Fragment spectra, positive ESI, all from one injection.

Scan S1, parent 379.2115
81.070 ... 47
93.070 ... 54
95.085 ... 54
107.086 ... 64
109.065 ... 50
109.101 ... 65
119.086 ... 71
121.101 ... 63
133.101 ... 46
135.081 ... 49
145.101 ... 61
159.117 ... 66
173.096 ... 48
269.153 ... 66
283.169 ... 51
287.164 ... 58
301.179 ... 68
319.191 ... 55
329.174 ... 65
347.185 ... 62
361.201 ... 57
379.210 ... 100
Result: Ion C21H31O6+, likely [M+H]+ of C21H30O6; structure open. Retention 571 s.

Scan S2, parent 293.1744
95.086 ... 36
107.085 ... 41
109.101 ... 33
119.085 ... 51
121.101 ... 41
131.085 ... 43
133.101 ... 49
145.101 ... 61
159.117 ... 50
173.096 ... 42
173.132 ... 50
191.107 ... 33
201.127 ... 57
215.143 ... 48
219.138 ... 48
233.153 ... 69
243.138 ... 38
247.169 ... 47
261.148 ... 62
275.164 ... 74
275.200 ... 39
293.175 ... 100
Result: The ion is C17H25O4+. Retention 535 s.

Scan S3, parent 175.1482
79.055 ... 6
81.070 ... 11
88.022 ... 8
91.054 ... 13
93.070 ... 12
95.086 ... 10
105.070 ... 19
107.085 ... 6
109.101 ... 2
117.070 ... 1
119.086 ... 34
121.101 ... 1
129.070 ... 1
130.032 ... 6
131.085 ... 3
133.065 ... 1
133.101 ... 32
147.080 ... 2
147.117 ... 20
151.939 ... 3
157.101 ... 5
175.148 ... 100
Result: The ion is C13H19+. Possibly formed in the source. Retention 561 s.

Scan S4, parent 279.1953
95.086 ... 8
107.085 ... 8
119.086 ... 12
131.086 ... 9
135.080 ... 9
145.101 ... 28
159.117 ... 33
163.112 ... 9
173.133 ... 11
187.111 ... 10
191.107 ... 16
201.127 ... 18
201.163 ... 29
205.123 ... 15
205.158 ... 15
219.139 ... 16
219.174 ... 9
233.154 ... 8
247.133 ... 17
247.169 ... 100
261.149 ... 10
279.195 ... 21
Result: The ion is C17H27O3+. Retention 551 s.

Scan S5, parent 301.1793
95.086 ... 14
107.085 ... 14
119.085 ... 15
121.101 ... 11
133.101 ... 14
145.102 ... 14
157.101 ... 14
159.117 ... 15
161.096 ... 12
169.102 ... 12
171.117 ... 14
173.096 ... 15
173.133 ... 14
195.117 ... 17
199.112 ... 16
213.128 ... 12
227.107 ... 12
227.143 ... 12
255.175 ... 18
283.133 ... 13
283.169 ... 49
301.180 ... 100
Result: The ion is C19H25O3+. Retention 546 s.

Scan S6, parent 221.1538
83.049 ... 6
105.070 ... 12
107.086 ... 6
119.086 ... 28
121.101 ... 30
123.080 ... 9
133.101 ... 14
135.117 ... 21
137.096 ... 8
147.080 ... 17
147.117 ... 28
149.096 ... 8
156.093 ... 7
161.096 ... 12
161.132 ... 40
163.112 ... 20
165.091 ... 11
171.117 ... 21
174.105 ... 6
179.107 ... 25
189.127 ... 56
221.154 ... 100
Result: The ion is C14H21O2+. Retention 538 s.

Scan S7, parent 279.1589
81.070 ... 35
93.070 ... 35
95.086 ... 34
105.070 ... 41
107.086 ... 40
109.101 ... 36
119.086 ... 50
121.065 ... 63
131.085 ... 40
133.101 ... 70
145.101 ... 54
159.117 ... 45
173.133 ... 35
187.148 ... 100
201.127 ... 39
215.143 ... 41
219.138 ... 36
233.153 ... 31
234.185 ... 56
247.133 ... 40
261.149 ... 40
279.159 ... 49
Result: The ion is C16H23O4+. Retention 560 s.

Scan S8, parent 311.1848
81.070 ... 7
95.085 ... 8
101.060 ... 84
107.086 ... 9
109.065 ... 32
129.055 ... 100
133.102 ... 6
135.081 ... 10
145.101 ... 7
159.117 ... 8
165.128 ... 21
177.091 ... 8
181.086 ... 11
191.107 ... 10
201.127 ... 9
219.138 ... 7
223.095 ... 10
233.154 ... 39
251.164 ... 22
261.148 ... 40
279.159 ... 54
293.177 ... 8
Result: The ion is C17H27O5+. Retention 534 s.

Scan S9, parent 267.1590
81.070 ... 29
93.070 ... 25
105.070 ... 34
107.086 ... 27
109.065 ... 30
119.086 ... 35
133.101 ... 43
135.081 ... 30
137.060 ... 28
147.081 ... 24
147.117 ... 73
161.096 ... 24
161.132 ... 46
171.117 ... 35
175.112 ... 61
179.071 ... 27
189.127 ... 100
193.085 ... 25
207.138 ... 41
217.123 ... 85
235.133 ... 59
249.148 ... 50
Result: The ion is C15H23O4+. Retention 559 s.

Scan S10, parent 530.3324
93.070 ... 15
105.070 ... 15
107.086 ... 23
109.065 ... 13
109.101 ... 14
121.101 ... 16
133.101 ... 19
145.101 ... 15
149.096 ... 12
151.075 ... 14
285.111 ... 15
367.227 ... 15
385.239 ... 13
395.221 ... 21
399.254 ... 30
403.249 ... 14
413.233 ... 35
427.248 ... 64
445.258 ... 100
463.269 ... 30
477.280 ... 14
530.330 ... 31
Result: Ion C27H48NO9+, likely [M+NH4]+ of C27H44O9; structure open. Retention 574 s.

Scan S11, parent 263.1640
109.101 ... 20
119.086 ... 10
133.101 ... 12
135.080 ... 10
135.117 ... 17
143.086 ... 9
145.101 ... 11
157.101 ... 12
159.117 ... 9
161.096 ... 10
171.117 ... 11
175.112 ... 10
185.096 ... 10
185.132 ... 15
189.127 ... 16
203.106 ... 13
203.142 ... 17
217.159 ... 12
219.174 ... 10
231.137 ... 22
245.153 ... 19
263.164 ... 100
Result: The ion is C16H23O3+. Retention 533 s.

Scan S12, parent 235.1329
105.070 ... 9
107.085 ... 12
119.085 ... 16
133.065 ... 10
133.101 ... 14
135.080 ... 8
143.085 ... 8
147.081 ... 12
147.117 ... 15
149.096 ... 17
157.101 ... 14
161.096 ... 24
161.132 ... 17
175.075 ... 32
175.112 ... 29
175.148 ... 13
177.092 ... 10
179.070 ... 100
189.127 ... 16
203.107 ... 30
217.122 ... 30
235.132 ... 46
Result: The ion is C14H19O3+. May be an in-source fragment of S9. Retention 560 s.

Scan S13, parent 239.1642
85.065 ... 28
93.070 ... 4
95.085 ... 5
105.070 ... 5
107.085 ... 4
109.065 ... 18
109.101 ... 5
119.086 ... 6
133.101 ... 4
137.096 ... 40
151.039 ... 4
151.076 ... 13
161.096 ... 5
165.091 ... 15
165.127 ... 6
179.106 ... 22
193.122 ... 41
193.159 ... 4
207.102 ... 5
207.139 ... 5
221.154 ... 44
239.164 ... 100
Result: Ion C14H23O3+, likely [M+H]+ of C14H22O3; structure open. Retention 543 s.

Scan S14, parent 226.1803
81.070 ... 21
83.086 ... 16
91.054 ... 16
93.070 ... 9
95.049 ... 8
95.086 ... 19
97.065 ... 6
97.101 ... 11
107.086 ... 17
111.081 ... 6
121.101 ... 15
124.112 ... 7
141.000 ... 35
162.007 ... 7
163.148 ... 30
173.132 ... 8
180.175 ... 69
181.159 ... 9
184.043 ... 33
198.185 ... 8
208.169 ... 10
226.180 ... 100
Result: The ion is C13H24NO2+. Retention 547 s.

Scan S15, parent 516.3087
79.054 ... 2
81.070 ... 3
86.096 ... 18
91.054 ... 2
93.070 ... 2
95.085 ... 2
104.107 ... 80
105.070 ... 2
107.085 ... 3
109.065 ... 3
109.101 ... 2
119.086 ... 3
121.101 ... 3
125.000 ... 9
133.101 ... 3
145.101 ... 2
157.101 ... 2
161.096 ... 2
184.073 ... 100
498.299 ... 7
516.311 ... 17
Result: lysophosphatidylcholine; LPC 18:4; C26H46NO7P; [M+H]+. Retention 570 s.

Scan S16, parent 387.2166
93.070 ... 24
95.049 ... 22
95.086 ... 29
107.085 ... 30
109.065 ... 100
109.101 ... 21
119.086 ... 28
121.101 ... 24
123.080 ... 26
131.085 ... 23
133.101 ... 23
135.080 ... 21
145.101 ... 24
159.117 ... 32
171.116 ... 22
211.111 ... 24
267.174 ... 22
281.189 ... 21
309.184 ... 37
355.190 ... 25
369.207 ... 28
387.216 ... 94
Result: The ion is C23H31O5+. Retention 555 s.

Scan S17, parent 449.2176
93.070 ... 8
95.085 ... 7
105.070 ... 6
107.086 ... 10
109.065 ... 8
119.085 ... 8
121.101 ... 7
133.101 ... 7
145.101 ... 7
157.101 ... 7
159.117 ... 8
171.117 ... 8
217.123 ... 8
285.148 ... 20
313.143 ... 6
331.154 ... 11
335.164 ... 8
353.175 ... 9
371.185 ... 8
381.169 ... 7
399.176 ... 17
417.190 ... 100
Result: Ion C24H33O8+, likely [M+H]+ of C24H32O8; structure open. Retention 565 s.

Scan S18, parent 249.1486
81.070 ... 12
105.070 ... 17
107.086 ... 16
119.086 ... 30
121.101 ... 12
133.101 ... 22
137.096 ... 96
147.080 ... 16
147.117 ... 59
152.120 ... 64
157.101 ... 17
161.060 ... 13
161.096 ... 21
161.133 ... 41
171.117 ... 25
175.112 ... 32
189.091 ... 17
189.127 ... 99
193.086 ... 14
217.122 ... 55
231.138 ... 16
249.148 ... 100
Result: The ion is C15H21O3+. Retention 564 s.

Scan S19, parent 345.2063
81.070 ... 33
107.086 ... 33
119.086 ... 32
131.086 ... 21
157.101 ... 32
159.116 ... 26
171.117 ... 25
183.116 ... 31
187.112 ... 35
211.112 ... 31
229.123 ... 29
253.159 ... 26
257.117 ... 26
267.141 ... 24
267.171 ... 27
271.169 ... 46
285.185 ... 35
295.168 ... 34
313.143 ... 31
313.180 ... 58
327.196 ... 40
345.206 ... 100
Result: The ion is C21H29O4+. Retention 567 s.

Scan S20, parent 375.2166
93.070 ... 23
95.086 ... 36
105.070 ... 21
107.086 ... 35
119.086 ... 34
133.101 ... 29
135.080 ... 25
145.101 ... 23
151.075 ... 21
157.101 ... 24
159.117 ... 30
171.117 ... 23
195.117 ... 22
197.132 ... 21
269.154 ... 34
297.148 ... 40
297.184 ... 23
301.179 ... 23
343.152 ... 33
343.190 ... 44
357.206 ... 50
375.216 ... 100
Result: The ion is C22H31O5+. Retention 552 s.

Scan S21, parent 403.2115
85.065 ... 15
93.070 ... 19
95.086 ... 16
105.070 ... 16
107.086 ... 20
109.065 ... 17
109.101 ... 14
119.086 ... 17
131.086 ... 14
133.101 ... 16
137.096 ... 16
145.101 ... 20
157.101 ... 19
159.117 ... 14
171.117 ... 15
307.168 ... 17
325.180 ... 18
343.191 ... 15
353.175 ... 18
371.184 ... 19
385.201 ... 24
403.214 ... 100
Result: No annotation. Retention 532 s.

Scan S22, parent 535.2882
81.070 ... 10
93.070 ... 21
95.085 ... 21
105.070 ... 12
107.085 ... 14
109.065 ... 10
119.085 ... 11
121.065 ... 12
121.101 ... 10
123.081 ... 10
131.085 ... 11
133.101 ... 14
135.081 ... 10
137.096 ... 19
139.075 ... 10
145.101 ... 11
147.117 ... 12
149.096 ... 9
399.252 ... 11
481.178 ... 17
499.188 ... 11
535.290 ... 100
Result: Ion C27H44NaO9+, likely [M+Na]+ of C27H44O9; structure open. Another ion of the same compound would help confirm this. Retention 574 s.

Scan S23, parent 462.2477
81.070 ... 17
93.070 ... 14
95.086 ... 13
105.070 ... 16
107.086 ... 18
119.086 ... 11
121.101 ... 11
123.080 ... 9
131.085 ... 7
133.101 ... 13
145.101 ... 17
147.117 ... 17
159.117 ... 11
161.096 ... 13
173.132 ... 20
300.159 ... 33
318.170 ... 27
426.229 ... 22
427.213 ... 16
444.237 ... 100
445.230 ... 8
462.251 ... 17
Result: Ion C25H36NO7+, likely [M+H]+ of C25H35NO7; structure open. Retention 533 s.

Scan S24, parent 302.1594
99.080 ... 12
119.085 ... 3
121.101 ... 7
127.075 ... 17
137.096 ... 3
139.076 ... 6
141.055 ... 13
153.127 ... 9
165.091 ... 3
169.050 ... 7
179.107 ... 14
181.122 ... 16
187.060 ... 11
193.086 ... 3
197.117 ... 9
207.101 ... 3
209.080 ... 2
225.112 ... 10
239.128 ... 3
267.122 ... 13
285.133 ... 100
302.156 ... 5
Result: Ion C14H24NO6+, likely [M+NH4]+ of C14H20O6; structure open. Retention 535 s.

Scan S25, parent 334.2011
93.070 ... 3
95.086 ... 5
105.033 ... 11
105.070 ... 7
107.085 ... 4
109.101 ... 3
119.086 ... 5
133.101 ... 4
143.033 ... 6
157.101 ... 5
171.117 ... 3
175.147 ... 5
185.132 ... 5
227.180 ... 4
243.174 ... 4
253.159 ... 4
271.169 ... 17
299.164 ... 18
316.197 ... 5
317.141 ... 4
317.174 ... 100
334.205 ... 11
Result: Ion C19H28NO4+, likely [M+NH4]+ of C19H24O4; structure open. Retention 571 s.

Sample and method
Source given for the study: environmental samples
Instrument: Q Exactive
Study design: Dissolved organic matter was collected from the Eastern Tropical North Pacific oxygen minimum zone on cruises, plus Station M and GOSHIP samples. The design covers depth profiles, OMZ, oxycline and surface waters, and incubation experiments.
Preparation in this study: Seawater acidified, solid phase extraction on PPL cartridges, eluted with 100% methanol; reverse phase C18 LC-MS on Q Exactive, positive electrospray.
Extract: solid phase extraction (PPL), methanol
Method: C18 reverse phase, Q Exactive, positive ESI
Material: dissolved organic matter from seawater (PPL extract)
Project: Lab ETNP 2017 and 2018
